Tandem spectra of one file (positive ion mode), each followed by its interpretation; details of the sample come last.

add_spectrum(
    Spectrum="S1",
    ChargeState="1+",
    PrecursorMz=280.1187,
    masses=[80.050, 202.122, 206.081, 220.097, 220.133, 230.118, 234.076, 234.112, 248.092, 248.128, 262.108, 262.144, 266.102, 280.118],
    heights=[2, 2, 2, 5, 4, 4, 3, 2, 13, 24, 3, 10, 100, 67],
    label=["", "", "", "C12H14NO3+", "", "", "", "", "C13H14NO4+", "", "", "", "C13H16NO5+", "C14H18NO5+ (precursor)"]
)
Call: Ion formula C14H18NO5+; adduct and structure open. It comes off at 3.8 min.

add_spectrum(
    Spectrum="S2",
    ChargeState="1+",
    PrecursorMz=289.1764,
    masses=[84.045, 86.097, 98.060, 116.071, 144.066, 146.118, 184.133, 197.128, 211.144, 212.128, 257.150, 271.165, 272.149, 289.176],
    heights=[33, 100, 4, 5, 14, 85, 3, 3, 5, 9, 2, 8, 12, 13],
    label=["C4H6NO+", "C5H12N+", "C5H8NO+", "C5H10NO2+", "C6H10NO3+", "C7H16NO2+", "", "", "C11H19N2O2+", "C11H18NO3+", "", "C13H23N2O4+", "C13H22NO5+", "C13H25N2O5+ (precursor)"]
)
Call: Likely formula C13H24N2O5 ([M+H]+, ion C13H25N2O5+). Likely class: Carboxylic acids and derivatives. It comes off at 3.7 min.
Ranked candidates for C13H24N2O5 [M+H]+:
  13% COC(=O)C(N)CCC(=O)NC(CC(C)C)C(=O)OC (in silico)
  87% something else

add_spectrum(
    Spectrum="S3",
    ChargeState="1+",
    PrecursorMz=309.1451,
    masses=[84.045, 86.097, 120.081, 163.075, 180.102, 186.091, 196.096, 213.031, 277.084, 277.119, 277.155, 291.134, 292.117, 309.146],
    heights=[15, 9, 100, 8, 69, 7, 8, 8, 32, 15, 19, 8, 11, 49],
    label=["C4H6NO+", "C5H12N+", "C8H10N+", "C10H11O2+", "C10H14NO2+", "C12H12NO+", "C10H14NO3+", "", "", "C14H17N2O4+", "", "C15H19N2O4+", "C15H18NO5+", "C15H21N2O5+ (precursor)"]
)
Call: Likely formula C15H20N2O5 ([M+H]+, ion C15H21N2O5+). Likely class: Carboxylic acids and derivatives. It comes off at 3.7 min.

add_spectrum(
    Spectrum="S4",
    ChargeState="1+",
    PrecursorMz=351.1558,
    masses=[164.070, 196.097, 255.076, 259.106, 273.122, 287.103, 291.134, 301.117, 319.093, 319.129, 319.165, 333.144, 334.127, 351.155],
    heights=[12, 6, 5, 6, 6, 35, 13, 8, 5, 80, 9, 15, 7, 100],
    label=["C9H10NO2+", "C10H14NO3+", "C14H11N2O3+", "", "", "C15H15N2O4+", "C15H19N2O4+", "C16H17N2O4+", "", "C16H19N2O5+", "", "C17H21N2O5+", "C17H20NO6+", "C17H23N2O6+ (precursor)"]
)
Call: Ion formula C17H23N2O6+; adduct and structure open. It comes off at 3.7 min.

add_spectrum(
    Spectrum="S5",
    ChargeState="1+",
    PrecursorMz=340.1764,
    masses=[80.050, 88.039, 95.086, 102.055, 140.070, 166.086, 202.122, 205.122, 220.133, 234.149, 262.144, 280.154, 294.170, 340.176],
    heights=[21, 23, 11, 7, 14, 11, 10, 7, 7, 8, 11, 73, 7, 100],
    label=["C5H6N+", "C3H6NO2+", "C7H11+", "C4H8NO2+", "C7H10NO2+", "C9H12NO2+", "C13H16NO+", "C13H17O2+", "C13H18NO2+", "C14H20NO2+", "C15H20NO3+", "C15H22NO4+", "C16H24NO4+", "C17H26NO6+ (precursor)"]
)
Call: Likely formula C17H25NO6 ([M+H]+, ion C17H26NO6+). It comes off at 3.8 min.

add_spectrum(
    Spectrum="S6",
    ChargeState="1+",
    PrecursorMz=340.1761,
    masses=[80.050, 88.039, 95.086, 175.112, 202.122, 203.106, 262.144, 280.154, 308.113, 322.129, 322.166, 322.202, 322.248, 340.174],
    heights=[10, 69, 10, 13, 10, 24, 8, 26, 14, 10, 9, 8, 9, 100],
    label=["C5H6N+", "C3H6NO2+", "C7H11+", "C12H15O+", "C13H16NO+", "C13H15O2+", "C15H20NO3+", "C15H22NO4+", "", "", "C17H24NO5+", "", "", "C17H26NO6+ (precursor)"]
)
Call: Ion formula C17H26NO6+; adduct and structure open. It comes off at 3.7 min.

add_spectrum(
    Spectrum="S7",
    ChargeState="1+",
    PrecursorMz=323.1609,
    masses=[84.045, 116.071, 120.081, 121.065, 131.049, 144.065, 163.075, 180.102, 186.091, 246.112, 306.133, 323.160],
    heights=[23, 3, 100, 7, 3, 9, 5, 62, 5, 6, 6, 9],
    label=["", "C5H10NO2+", "C8H10N+", "C8H9O+", "C9H7O+", "C6H10NO3+", "C10H11O2+", "C10H14NO2+", "", "", "", "C16H23N2O5+ (precursor)"]
)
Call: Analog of 3-amino-4-((1-methoxy-1-oxo-3-phenylpropan-2-yl)amino)-2-oxobutanoic acid pentanoyl chloride (CCCCC(=O)NC(CNC(Cc1ccccc1)C(=O)OC)C(=O)C(=O)O); mass difference -56.0262, -C3H4O. So [M+H]+ of C16H22N2O5. The link is tentative. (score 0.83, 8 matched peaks). It comes off at 3.8 min.

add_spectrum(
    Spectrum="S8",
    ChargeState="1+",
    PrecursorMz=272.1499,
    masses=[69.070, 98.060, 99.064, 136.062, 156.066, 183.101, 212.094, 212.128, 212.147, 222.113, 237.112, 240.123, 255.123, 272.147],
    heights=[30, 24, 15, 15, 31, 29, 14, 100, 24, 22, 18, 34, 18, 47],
    label=["C5H9+", "C5H8NO+", "", "", "C7H10NO3+", "C10H15O3+", "", "C11H18NO3+", "", "C12H16NO3+", "C13H17O4+", "C12H18NO4+", "C13H19O5+", "C13H22NO5+ (precursor)"]
)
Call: Ion formula C13H22NO5+; adduct and structure open. It comes off at 3.7 min.

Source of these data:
Listed for the study as a whole: environmental samples, Synechococcus
Acquired on: Q Exactive
Material: marine DOM extract with 45 ug/mL algae extract added
Method: positive mode, Q Exactive, MS2 DDA
Title: DOM LCMS Interlab Ring Trial - Lab 2
